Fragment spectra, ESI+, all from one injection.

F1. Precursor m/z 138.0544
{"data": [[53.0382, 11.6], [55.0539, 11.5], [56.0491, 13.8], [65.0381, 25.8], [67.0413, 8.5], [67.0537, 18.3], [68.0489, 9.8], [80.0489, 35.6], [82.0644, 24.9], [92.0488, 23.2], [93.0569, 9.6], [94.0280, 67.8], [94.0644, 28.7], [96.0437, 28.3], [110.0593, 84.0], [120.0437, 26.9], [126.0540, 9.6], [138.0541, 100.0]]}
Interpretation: Composition C7H8NO2+; not identified further. (p = 0.99). Observed at 1.7 min.
Assigned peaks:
  138.0541 precursor
  120.0437 C7H6NO+
  110.0593 C6H8NO+
  96.0437 C5H6NO+
  94.0644 C6H8N+
  94.0280 C5H4NO+
  93.0569 C6H7N+•
  92.0488 C6H6N+
  82.0644 C5H8N+
  80.0489 C5H6N+
  68.0489 C4H6N+
  67.0537 C5H7+
  65.0381 C5H5+
  56.0491 C3H6N+
  55.0539 C4H7+
  53.0382 C4H5+

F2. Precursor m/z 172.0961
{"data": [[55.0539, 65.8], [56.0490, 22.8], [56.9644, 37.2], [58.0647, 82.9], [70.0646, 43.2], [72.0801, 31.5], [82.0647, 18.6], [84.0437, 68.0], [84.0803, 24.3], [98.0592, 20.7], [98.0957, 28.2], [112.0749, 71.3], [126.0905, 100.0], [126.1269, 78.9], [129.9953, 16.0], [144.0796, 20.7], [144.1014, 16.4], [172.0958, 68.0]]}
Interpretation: Composition C8H14NO3+; not identified further. (p = 0.98). Observed at 1.7 min.
Assigned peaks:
  172.0958 precursor
  144.1014 C7H14NO2+
  126.0905 C7H12NO+
  112.0749 C6H10NO+
  98.0957 C6H12N+
  98.0592 C5H8NO+
  84.0803 C5H10N+
  84.0437 C4H6NO+
  82.0647 C5H8N+
  72.0801 C4H10N+
  70.0646 C4H8N+
  58.0647 C3H8N+
  56.0490 C3H6N+
  55.0539 C4H7+

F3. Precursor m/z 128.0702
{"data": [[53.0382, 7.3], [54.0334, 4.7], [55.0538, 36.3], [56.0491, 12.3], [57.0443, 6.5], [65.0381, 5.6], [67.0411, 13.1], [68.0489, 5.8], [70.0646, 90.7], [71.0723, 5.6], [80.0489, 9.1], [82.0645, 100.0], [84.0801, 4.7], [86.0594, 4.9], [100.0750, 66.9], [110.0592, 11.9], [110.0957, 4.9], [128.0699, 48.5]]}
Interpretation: Composition C6H10NO2+; not identified further. (p = 0.99). Observed at 1.7 min.
Assigned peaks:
  128.0699 precursor
  110.0592 C6H8NO+
  100.0750 C5H10NO+
  86.0594 C4H8NO+
  84.0801 C5H10N+
  82.0645 C5H8N+
  80.0489 C5H6N+
  70.0646 C4H8N+
  68.0489 C4H6N+
  65.0381 C5H5+
  56.0491 C3H6N+
  55.0538 C4H7+
  54.0334 C3H4N+
  53.0382 C4H5+

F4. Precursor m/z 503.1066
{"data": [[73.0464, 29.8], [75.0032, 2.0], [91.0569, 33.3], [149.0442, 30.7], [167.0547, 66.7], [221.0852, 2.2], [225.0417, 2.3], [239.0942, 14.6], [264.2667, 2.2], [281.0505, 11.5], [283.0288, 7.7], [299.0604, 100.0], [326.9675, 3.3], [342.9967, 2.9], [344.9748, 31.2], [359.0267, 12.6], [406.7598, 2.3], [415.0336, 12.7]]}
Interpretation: No confident match or formula. Observed at 1.7 min.

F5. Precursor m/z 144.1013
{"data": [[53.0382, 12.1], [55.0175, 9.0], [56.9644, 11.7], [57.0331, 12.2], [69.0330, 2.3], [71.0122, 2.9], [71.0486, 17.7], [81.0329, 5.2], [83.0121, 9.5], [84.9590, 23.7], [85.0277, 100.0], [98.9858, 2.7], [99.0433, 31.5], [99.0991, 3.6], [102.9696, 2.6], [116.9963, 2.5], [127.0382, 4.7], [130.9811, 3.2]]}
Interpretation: Composition C7H14NO2+; not identified further. (p = 1.00). Observed at 1.7 min.
Assigned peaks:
  99.0433 C5H7O2+
  85.0277 C4H5O2+
  81.0329 C5H5O+
  71.0486 C4H7O+
  57.0331 C3H5O+
  55.0175 C3H3O+
  53.0382 C4H5+
Ranked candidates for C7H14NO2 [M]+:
  4-(trimethylammonio)but-2-enoate, C[N+](C)(C)CC=CC(=O)O 0.28
  not listed 0.72

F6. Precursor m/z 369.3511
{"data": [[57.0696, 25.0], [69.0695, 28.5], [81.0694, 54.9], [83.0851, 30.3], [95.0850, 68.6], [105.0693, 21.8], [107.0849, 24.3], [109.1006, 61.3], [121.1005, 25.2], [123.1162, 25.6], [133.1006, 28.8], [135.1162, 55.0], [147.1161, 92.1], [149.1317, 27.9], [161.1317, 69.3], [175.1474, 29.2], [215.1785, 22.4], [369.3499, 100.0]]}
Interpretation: Composition C27H45+; not identified further. (p = 1.00). Observed at 1.7 min.
Assigned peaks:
  369.3499 precursor
  215.1785 C16H23+
  175.1474 C13H19+
  161.1317 C12H17+
  149.1317 C11H17+
  147.1161 C11H15+
  135.1162 C10H15+
  133.1006 C10H13+
  123.1162 C9H15+
  121.1005 C9H13+
  109.1006 C8H13+
  107.0849 C8H11+
  105.0693 C8H9+
  95.0850 C7H11+
  83.0851 C6H11+
  81.0694 C6H9+
  69.0695 C5H9+
  57.0696 C4H9+

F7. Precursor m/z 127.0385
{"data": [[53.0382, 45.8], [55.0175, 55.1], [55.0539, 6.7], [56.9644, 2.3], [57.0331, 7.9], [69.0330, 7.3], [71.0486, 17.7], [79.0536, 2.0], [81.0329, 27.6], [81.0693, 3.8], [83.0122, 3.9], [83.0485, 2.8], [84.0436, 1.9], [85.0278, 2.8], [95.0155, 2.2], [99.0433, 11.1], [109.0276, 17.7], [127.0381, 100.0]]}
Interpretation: Composition C6H7O3+; not identified further. (p = 0.99). Observed at 1.7 min.
Assigned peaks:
  127.0381 precursor
  109.0276 C6H5O2+
  99.0433 C5H7O2+
  85.0278 C4H5O2+
  83.0485 C5H7O+
  83.0122 C4H3O2+
  81.0329 C5H5O+
  71.0486 C4H7O+
  69.0330 C4H5O+
  57.0331 C3H5O+
  55.0539 C4H7+
  55.0175 C3H3O+
  53.0382 C4H5+

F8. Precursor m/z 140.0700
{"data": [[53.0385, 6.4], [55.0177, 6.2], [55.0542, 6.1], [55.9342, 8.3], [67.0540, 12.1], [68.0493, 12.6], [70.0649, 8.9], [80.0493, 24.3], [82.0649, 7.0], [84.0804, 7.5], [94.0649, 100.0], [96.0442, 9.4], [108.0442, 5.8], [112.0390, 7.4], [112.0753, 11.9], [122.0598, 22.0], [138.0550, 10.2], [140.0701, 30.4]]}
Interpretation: Composition C7H10NO2+; not identified further. (p = 1.00). Observed at 1.7 min.
Assigned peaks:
  140.0701 precursor
  122.0598 C7H8NO+
  112.0753 C6H10NO+
  112.0390 C5H6NO2+
  108.0442 C6H6NO+
  96.0442 C5H6NO+
  94.0649 C6H8N+
  84.0804 C5H10N+
  82.0649 C5H8N+
  80.0493 C5H6N+
  70.0649 C4H8N+
  68.0493 C4H6N+
  67.0540 C5H7+
  55.0542 C4H7+
  55.0177 C3H3O+
  53.0385 C4H5+
Ranked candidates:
  deferiprone, Cc1c(O)c(=O)ccn1C as [M+H]+ 0.07
  5-(hydroxymethyl)-1-methylpyrrole-2-carbaldehyde, Cn1c(C=O)ccc1CO as [M+H]+ 0.06
  1,4-dimethylpyridin-1-ium-2,3-diol, Cc1cc[n+](C)c(O)c1O as [M+H]+ 0.03
  not listed 0.84

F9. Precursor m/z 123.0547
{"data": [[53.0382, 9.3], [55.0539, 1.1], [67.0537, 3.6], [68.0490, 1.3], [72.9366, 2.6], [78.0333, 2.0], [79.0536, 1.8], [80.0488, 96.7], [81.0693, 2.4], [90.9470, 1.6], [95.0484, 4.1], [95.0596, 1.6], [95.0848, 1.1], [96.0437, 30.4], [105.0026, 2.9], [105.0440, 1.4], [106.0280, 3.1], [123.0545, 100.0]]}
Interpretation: C6H6N2O, seen as [M+H]+. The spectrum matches Nicotinamide, c1ncccc1C(N)=O (MSI level 2). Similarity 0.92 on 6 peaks. Observed at 1.8 min.
Assigned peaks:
  123.0545 precursor
  106.0280 C6H4NO+
  105.0440 C6H5N2+
  96.0437 C5H6NO+
  80.0488 C5H6N+
  78.0333 C5H4N+
  68.0490 C4H6N+
  53.0382 C4H5+

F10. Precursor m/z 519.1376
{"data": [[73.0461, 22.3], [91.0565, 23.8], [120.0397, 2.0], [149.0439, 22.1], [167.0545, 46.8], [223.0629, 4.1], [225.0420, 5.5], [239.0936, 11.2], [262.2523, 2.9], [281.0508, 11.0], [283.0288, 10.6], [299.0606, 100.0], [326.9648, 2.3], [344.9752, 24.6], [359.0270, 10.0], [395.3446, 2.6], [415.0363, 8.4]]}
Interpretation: No confident match or formula. Observed at 1.8 min.

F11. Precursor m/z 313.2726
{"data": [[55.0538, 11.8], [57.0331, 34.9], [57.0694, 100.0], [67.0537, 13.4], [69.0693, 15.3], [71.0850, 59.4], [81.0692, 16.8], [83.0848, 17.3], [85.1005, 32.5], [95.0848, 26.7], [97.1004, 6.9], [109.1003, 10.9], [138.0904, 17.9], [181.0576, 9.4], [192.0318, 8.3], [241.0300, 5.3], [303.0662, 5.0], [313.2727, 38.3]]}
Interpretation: Lipid MG 16:0 (C19H38O4, [M+H-H2O]+); chains and positions are not fixed. (p = 0.90). Observed at 1.8 min.
Assigned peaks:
  313.2727 precursor
  109.1003 C8H13+
  97.1004 C7H13+
  95.0848 C7H11+
  85.1005 C6H13+
  83.0848 C6H11+
  81.0692 C6H9+
  71.0850 C5H11+
  69.0693 C5H9+
  67.0537 C5H7+
  57.0694 C4H9+
  57.0331 C3H5O+
  55.0538 C4H7+

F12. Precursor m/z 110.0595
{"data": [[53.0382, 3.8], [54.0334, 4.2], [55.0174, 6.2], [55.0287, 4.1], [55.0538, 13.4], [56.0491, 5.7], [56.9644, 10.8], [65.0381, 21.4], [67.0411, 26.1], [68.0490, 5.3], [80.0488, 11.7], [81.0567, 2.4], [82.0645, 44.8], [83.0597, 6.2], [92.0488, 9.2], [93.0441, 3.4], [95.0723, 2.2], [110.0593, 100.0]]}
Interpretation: Composition C6H8NO+; not identified further. (p = 1.00). Observed at 1.8 min.
Assigned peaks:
  110.0593 precursor
  92.0488 C6H6N+
  82.0645 C5H8N+
  80.0488 C5H6N+
  68.0490 C4H6N+
  65.0381 C5H5+
  56.0491 C3H6N+
  55.0538 C4H7+
  55.0174 C3H3O+
  54.0334 C3H4N+
  53.0382 C4H5+

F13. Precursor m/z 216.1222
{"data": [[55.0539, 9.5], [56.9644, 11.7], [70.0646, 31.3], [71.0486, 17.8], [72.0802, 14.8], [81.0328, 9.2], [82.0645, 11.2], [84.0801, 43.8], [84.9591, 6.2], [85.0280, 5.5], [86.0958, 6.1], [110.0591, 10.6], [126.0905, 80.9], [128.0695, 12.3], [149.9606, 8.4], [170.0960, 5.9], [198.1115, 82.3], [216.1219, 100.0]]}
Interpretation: Composition C10H18NO4+; not identified further. (p = 1.00). Observed at 1.8 min.
Assigned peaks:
  216.1219 precursor
  198.1115 C10H16NO3+
  128.0695 C6H10NO2+
  126.0905 C7H12NO+
  110.0591 C6H8NO+
  86.0958 C5H12N+
  85.0280 C4H5O2+
  84.0801 C5H10N+
  82.0645 C5H8N+
  81.0328 C5H5O+
  72.0802 C4H10N+
  71.0486 C4H7O+
  70.0646 C4H8N+
  55.0539 C4H7+

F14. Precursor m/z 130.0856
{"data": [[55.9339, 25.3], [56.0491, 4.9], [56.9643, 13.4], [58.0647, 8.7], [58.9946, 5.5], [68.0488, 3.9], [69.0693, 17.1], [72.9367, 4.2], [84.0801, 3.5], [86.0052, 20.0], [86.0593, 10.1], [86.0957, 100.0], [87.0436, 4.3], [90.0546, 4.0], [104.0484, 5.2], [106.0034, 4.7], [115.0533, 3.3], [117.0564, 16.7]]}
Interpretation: Composition C6H12NO2+; not identified further. Possibly formed in the source. (p = 0.97). Observed at 1.8 min.
Assigned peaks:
  90.0546 C3H8NO2+
  87.0436 C4H7O2+
  86.0957 C5H12N+
  86.0593 C4H8NO+
  69.0693 C5H9+
  58.0647 C3H8N+
  56.0491 C3H6N+

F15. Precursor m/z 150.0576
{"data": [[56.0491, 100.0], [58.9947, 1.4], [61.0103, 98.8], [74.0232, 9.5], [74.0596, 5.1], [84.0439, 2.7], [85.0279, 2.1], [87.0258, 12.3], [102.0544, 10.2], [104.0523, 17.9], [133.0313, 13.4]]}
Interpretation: [M+H]+, C5H11NO2S, CSCCC(N)C(=O)O, Methionine [level 2]. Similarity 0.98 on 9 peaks. Observed at 1.8 min.
Assigned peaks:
  133.0313 C5H9O2S+
  104.0523 C4H10NS+
  102.0544 C4H8NO2+
  87.0258 C4H7S+
  84.0439 C4H6NO+
  74.0596 C3H8NO+
  74.0232 C2H4NO2+
  61.0103 C2H5S+
  56.0491 C3H6N+

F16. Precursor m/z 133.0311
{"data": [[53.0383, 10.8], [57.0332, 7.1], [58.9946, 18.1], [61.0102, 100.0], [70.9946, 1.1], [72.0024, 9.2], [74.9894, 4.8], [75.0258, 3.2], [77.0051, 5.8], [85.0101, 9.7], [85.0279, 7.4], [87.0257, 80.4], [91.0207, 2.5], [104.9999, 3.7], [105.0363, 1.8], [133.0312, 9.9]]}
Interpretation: Likely formula C5H8O2S ([M+H]+, ion C5H9O2S+). (p = 0.93). Observed at 1.8 min.
Assigned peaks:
  133.0312 precursor
  87.0257 C4H7S+
  85.0279 C4H5O2+
  85.0101 C4H5S+
  77.0051 C2H5OS+
  74.9894 C2H3OS+
  61.0102 C2H5S+
  58.9946 C2H3S+
  57.0332 C3H5O+
  53.0383 C4H5+
Ranked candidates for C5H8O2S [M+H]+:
  3-methylsulfanyloxolan-2-one, CSC1CCOC1=O 0.25
  not listed 0.75

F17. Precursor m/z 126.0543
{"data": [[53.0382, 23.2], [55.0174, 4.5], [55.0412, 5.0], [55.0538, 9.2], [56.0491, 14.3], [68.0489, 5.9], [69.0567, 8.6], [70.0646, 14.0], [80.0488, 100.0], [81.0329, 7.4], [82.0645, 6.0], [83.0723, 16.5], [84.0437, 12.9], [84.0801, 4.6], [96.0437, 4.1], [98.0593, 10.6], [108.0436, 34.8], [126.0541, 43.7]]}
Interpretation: Composition C6H8NO2+; not identified further. (p = 1.00). Observed at 1.8 min.
Assigned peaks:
  126.0541 precursor
  108.0436 C6H6NO+
  98.0593 C5H8NO+
  96.0437 C5H6NO+
  84.0437 C4H6NO+
  82.0645 C5H8N+
  81.0329 C5H5O+
  80.0488 C5H6N+
  70.0646 C4H8N+
  68.0489 C4H6N+
  56.0491 C3H6N+
  55.0538 C4H7+
  55.0174 C3H3O+
  53.0382 C4H5+

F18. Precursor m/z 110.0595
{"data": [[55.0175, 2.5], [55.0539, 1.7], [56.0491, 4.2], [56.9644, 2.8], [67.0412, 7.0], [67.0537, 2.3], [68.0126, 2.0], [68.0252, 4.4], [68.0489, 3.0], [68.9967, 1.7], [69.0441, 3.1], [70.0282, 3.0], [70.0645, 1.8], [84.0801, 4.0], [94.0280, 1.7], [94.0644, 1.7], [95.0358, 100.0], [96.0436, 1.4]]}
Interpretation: Composition C6H8NO+; not identified further. (p = 0.98). Observed at 1.8 min.
Assigned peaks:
  95.0358 C5H5NO+•
  56.0491 C3H6N+

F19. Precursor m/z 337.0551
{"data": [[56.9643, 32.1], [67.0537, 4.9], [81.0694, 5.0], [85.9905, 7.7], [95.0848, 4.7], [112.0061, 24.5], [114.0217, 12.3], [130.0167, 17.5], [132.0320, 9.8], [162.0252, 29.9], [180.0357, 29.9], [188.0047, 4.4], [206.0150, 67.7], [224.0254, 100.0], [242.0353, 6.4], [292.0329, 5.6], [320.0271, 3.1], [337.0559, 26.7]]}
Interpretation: Not annotated. Observed at 1.8 min.

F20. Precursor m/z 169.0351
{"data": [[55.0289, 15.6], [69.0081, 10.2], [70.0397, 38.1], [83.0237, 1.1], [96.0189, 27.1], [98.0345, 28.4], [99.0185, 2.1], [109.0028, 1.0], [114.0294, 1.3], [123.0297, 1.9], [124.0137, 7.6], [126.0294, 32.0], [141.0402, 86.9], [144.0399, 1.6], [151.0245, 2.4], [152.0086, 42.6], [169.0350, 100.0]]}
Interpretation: C5H4N4O3, seen as [M+H]+. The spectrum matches Uric acid, O=c1[nH]c(=O)c2[nH]c(=O)[nH]c2[nH]1 (MSI level 2). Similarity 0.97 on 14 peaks. Observed at 1.9 min.
Assigned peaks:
  169.0350 precursor
  151.0245 C5H3N4O2+
  141.0402 C4H5N4O2+
  126.0294 C4H4N3O2+
  124.0137 C4H2N3O2+
  123.0297 C4H3N4O+
  109.0028 C4HN2O2+
  99.0185 C3H3N2O2+
  98.0345 C3H4N3O+
  96.0189 C3H2N3O+
  69.0081 C2HN2O+
  55.0289 C2H3N2+

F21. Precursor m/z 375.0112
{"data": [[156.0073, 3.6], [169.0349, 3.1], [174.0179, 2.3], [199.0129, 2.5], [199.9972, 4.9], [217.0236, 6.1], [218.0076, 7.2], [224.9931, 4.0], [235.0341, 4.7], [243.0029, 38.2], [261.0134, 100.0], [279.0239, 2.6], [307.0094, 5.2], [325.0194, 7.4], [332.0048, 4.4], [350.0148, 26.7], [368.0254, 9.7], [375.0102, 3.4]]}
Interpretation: No annotation. Observed at 1.9 min.

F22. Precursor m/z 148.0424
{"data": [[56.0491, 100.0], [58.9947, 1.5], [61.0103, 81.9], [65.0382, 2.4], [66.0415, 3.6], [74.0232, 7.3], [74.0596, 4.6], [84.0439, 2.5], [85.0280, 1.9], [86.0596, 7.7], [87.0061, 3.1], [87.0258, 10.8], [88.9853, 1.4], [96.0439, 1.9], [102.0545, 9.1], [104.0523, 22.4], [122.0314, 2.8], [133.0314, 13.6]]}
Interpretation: Composition C5H10NO2S+; not identified further. (p = 0.91). Observed at 1.9 min.
Assigned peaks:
  104.0523 C4H10NS+
  102.0545 C4H8NO2+
  87.0258 C4H7S+
  86.0596 C4H8NO+
  74.0596 C3H8NO+
  74.0232 C2H4NO2+
  61.0103 C2H5S+
  56.0491 C3H6N+
Ranked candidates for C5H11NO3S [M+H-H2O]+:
  Methionine sulfoxide, C[S+]([O-])CCC(N)C(=O)O 0.11
  [(1S)-1-carboxy-3-methylsulfanylpropyl]-oxidoazanium, CSCCC([NH2+][O-])C(=O)O 0.06
  2-amino-4-methylsulfanylbutaneperoxoic acid, CSCCC(N)C(=O)OO 0.06
  not listed 0.77

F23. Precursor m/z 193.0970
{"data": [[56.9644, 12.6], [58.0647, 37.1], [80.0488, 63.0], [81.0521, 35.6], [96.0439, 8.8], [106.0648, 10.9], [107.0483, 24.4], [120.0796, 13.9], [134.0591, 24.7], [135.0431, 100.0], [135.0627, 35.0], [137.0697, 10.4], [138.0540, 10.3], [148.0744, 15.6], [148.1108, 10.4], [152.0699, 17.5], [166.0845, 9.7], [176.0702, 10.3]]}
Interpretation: Composition C10H13N2O2+; not identified further. (p = 0.98). Observed at 1.9 min.
Assigned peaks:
  176.0702 C10H10NO2+
  166.0845 C9H12NO2+
  152.0699 C8H10NO2+
  148.0744 C9H10NO+
  138.0540 C7H8NO2+
  135.0431 C8H7O2+
  134.0591 C8H8NO+
  120.0796 C8H10N+
  107.0483 C7H7O+
  106.0648 C7H8N+
  96.0439 C5H6NO+
  80.0488 C5H6N+
  58.0647 C3H8N+

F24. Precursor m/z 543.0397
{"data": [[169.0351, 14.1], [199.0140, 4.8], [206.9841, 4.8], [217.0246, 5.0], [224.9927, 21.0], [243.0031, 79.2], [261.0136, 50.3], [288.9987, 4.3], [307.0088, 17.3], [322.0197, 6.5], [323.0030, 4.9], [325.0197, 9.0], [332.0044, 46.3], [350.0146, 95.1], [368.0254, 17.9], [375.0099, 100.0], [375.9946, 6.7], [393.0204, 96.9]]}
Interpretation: Not annotated. Observed at 1.9 min.

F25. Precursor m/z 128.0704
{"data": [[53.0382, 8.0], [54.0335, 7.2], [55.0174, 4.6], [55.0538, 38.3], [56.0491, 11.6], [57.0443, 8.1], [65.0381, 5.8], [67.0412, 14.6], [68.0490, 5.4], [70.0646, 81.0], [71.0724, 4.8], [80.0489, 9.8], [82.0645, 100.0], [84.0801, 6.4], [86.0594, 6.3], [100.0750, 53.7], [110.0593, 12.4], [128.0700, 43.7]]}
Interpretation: Composition C6H10NO2+; not identified further. (p = 0.99). Observed at 1.9 min.
Assigned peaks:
  128.0700 precursor
  110.0593 C6H8NO+
  100.0750 C5H10NO+
  86.0594 C4H8NO+
  84.0801 C5H10N+
  82.0645 C5H8N+
  80.0489 C5H6N+
  70.0646 C4H8N+
  68.0490 C4H6N+
  65.0381 C5H5+
  56.0491 C3H6N+
  55.0538 C4H7+
  55.0174 C3H3O+
  54.0335 C3H4N+
  53.0382 C4H5+

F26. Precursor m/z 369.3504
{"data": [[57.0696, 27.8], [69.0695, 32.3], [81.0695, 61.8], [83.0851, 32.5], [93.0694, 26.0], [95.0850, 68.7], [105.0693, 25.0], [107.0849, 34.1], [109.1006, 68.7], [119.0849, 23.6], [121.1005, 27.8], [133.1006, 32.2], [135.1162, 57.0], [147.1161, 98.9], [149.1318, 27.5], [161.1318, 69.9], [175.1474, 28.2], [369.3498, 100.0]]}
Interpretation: Composition C27H45+; not identified further. Class: Steroids and steroid derivatives. (p = 1.00). Observed at 1.9 min.
Assigned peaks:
  369.3498 precursor
  175.1474 C13H19+
  161.1318 C12H17+
  149.1318 C11H17+
  147.1161 C11H15+
  135.1162 C10H15+
  133.1006 C10H13+
  121.1005 C9H13+
  119.0849 C9H11+
  109.1006 C8H13+
  107.0849 C8H11+
  105.0693 C8H9+
  95.0850 C7H11+
  93.0694 C7H9+
  83.0851 C6H11+
  81.0695 C6H9+
  69.0695 C5H9+
  57.0696 C4H9+

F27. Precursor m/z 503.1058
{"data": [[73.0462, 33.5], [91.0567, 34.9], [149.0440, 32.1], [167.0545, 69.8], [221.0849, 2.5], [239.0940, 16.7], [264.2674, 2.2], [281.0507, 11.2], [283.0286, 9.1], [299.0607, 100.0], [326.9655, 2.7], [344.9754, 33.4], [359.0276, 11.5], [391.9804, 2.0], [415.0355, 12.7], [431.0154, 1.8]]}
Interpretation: Not annotated. Observed at 1.9 min.

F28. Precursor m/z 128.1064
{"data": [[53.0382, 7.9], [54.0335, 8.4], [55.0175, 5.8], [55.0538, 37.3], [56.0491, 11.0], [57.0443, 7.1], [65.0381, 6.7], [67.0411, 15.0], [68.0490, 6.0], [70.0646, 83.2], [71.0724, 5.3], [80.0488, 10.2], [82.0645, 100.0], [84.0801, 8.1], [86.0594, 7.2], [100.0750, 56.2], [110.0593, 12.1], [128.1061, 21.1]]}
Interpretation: Composition C7H14NO+; not identified further. (p = 0.92). Observed at 1.9 min.
Assigned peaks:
  128.1061 precursor
  100.0750 C5H10NO+
  86.0594 C4H8NO+
  84.0801 C5H10N+
  82.0645 C5H8N+
  80.0488 C5H6N+
  70.0646 C4H8N+
  68.0490 C4H6N+
  65.0381 C5H5+
  56.0491 C3H6N+
  55.0538 C4H7+
  55.0175 C3H3O+
  54.0335 C3H4N+
  53.0382 C4H5+

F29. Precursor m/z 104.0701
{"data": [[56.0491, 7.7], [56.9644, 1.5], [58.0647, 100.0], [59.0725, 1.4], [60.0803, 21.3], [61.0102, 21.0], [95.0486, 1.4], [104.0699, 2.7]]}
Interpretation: Likely formula C4H9NO2 ([M+H]+, ion C4H10NO2+). (p = 0.99). Observed at 1.9 min.
Assigned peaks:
  104.0699 precursor
  60.0803 C3H10N+
  58.0647 C3H8N+
  56.0491 C3H6N+
Ranked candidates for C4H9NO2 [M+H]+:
  2-aminobutyric acid, CCC(N)C(=O)O 0.10
  N-Ethylglycine, CCNCC(=O)O 0.03
  Dimethylglycine, CN(C)CC(=O)O 0.03
  not listed 0.84

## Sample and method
Organism or sample type: Homo sapiens
MS platform: Orbitrap Fusion Lumos
Study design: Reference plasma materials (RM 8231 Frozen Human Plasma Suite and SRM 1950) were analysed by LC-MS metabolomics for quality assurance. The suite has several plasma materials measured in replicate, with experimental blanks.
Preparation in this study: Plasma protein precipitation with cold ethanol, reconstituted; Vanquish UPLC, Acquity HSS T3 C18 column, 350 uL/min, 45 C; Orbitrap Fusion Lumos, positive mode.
Material: plasma (NIST RM 8231 suite)
Extract: cold ethanol protein precipitation
Group: suite 2 material C
Method: C18 HSS T3, positive mode
Title: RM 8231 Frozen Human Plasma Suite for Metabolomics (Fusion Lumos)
